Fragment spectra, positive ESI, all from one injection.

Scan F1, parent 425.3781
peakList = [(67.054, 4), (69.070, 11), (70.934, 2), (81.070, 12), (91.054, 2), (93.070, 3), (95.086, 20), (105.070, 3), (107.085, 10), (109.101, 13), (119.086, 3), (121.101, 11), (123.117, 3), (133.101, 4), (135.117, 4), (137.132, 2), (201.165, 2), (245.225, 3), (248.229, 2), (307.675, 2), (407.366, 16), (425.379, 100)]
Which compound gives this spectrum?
Ion formula C30H49O+; adduct and structure open. Class: Prenol lipids. Elutes at 1198 s.
Fragment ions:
- 67.054: C5H7+
- 69.070: C5H9+
- 81.070: C6H9+
- 91.054: C7H7+
- 93.070: C7H9+
- 95.086: C7H11+
- 105.070: C8H9+
- 107.085: C8H11+
- 109.101: C8H13+
- 119.086: C9H11+
- 121.101: C9H13+
- 123.117: C9H15+
- 133.101: C10H13+
- 135.117: C10H15+
- 137.132: C10H17+
- 201.165: C15H21+
- 425.379: precursor

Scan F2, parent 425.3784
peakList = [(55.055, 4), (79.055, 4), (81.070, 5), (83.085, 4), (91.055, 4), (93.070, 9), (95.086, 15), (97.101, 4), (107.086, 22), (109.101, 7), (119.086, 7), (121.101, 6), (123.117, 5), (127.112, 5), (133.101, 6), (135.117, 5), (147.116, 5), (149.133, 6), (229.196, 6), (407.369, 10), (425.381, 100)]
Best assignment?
Ion formula C30H49O+; adduct and structure open. Class: Prenol lipids. Elutes at 1274 s.
Fragment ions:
- 55.055: C4H7+
- 79.055: C6H7+
- 81.070: C6H9+
- 83.085: C6H11+
- 91.055: C7H7+
- 93.070: C7H9+
- 95.086: C7H11+
- 97.101: C7H13+
- 107.086: C8H11+
- 109.101: C8H13+
- 119.086: C9H11+
- 121.101: C9H13+
- 123.117: C9H15+
- 127.112: C8H15O+
- 133.101: C10H13+
- 135.117: C10H15+
- 147.116: C11H15+
- 149.133: C11H17+
- 229.196: C17H25+
- 407.369: C30H47+ (H2O lost)
- 425.381: precursor

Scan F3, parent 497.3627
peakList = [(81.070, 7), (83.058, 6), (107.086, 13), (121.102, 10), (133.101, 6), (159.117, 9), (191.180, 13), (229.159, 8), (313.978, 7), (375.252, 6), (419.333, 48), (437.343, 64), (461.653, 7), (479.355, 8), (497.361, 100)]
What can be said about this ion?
Ion formula C32H49O4+; adduct and structure open. Class: Prenol lipids. Elutes at 1183 s.
Fragment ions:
- 81.070: C6H9+
- 107.086: C8H11+
- 121.102: C9H13+
- 133.101: C10H13+
- 159.117: C12H15+
- 191.180: C14H23+
- 229.159: C16H21O+
- 437.343: C30H45O2+ (C2H4O2 lost)
- 497.361: precursor

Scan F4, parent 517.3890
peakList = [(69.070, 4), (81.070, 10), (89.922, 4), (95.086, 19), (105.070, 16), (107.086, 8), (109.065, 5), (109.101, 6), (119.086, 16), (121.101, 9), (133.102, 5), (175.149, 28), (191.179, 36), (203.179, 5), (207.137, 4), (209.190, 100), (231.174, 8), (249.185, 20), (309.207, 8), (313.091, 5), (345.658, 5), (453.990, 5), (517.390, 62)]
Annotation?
Ion formula C32H53O5+; adduct and structure open. Class: Prenol lipids. Elutes at 1292 s.
Fragment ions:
- 69.070: C5H9+
- 81.070: C6H9+
- 95.086: C7H11+
- 105.070: C8H9+
- 107.086: C8H11+
- 109.065: C7H9O+
- 109.101: C8H13+
- 119.086: C9H11+
- 121.101: C9H13+
- 133.102: C10H13+
- 175.149: C13H19+
- 191.179: C14H23+
- 203.179: C15H23+
- 209.190: C14H25O+
- 231.174: C16H23O+
- 249.185: C16H25O2+
- 309.207: C18H29O4+
- 517.390: precursor

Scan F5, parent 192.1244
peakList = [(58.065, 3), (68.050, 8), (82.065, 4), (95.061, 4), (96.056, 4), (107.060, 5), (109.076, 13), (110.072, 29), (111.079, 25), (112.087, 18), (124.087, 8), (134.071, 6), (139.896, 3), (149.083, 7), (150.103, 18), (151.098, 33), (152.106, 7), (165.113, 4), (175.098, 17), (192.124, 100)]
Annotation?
Ion formula C9H14N5+; adduct and structure open. Elutes at 1258 s.
Fragment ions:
- 58.065: C3H8N+
- 68.050: C4H6N+
- 82.065: C5H8N+
- 95.061: C5H7N2+ (C4H7N3 lost)
- 96.056: C4H6N3+ (C5H8N2 lost)
- 107.060: C6H7N2+ (C3H7N3 lost)
- 109.076: C6H9N2+ (C3H5N3 lost)
- 110.072: C5H8N3+ (C4H6N2 lost)
- 112.087: C5H10N3+ (C4H4N2 lost)
- 124.087: C6H10N3+ (C3H4N2 lost)
- 134.071: C7H8N3+ (C2H6N2 lost)
- 149.083: C7H9N4+ (C2H5N lost)
- 150.103: C8H12N3+ (CH2N2 lost)
- 151.098: C7H11N4+ (C2H3N lost)
- 152.106: C7H12N4+•
- 165.113: C8H13N4+ (HCN lost)
- 175.098: C9H11N4+ (NH3 lost)
- 192.124: precursor

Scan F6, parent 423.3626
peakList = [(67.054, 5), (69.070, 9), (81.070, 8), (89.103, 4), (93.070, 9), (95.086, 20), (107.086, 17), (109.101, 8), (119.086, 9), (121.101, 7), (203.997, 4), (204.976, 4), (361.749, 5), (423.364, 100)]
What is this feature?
Ion formula C30H47O+; adduct and structure open. Elutes at 1227 s.
Fragment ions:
- 67.054: C5H7+
- 69.070: C5H9+
- 81.070: C6H9+
- 93.070: C7H9+
- 95.086: C7H11+
- 107.086: C8H11+
- 109.101: C8H13+
- 119.086: C9H11+
- 121.101: C9H13+
- 423.364: precursor

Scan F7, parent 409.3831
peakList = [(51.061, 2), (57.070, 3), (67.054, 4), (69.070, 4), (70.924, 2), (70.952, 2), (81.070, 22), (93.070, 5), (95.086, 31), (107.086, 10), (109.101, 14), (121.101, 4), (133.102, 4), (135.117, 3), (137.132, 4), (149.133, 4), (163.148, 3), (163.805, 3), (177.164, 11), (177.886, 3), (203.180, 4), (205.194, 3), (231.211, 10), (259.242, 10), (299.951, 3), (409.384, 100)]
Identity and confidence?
Ion formula C30H49+; adduct and structure open. Elutes at 1332 s.
Fragment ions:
- 57.070: C4H9+
- 67.054: C5H7+
- 69.070: C5H9+
- 81.070: C6H9+
- 93.070: C7H9+
- 95.086: C7H11+
- 107.086: C8H11+
- 109.101: C8H13+
- 121.101: C9H13+
- 133.102: C10H13+
- 135.117: C10H15+
- 137.132: C10H17+
- 149.133: C11H17+
- 163.148: C12H19+
- 177.164: C13H21+
- 203.180: C15H23+
- 231.211: C17H27+
- 259.242: C19H31+
- 409.384: precursor

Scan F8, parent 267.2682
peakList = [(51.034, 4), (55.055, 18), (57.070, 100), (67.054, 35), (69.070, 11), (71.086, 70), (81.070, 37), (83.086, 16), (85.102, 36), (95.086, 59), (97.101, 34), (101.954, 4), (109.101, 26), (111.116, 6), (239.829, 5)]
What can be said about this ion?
Ion formula C18H35O+; adduct and structure open. Class: Fatty Acyls. Elutes at 1283 s.
Fragment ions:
- 55.055: C4H7+
- 57.070: C4H9+
- 67.054: C5H7+
- 69.070: C5H9+
- 71.086: C5H11+
- 81.070: C6H9+
- 83.086: C6H11+
- 85.102: C6H13+
- 95.086: C7H11+
- 97.101: C7H13+
- 109.101: C8H13+
- 111.116: C8H15+

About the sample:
Organism: Camellia sinensis
Instrument: Thermo Q-Exactive Focus
Run details: time: 1 years storage; factory: Sichuan Ya 'an Tea Factory Co. Ltd; treatment: Jin-jian tea; material: dark tea leaves
Dataset: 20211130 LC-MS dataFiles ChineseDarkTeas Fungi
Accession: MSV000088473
